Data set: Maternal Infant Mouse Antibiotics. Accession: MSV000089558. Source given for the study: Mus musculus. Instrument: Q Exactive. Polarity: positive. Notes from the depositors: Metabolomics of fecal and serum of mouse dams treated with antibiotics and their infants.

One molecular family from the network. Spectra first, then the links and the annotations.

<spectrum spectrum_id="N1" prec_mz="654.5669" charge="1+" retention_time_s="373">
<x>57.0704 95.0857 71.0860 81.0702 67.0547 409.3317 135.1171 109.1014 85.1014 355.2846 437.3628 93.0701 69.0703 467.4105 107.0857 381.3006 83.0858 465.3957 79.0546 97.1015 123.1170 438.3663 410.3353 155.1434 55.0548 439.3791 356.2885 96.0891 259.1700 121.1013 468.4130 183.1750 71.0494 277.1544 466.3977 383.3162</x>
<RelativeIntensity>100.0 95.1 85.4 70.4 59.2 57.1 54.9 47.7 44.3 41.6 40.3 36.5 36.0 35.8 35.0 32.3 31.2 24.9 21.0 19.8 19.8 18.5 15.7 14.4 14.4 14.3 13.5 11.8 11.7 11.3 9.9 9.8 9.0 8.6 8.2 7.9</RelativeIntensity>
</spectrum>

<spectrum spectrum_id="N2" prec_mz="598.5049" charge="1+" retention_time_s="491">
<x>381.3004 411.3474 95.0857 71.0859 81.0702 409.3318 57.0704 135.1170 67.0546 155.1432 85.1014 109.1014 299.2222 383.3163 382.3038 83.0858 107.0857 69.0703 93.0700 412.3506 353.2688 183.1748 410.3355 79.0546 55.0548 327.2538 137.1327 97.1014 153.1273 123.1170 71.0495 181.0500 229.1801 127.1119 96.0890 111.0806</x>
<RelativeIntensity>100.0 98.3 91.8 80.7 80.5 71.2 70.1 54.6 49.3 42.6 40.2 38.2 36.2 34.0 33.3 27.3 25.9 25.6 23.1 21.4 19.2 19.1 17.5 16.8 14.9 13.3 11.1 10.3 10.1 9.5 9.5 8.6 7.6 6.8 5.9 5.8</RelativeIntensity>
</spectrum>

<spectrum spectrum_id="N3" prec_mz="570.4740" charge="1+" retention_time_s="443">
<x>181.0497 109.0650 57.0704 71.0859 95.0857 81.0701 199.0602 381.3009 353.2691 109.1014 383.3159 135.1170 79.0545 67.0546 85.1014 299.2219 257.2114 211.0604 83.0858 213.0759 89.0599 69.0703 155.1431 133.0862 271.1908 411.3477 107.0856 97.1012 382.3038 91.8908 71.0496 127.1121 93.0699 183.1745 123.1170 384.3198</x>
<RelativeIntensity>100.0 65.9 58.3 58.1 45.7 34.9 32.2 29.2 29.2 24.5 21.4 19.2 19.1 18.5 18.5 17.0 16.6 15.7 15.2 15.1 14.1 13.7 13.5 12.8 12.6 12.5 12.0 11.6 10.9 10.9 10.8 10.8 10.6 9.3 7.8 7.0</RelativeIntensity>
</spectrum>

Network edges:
N1 = N2 +C4H8 (56.0620)
N2 = N3 +C2H4 (28.0309)

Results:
N2: Level 3: TG 32:1 | C35H64O6 | [M+NH4]+.
N1: [M+NH4]+ of TG 36:1, C39H72O6 (rule-based lipid annotation).
N3: [M+NH4]+ of TG 30:1, C33H60O6 (rule-based lipid annotation). Sum composition; the individual chains are not resolved.
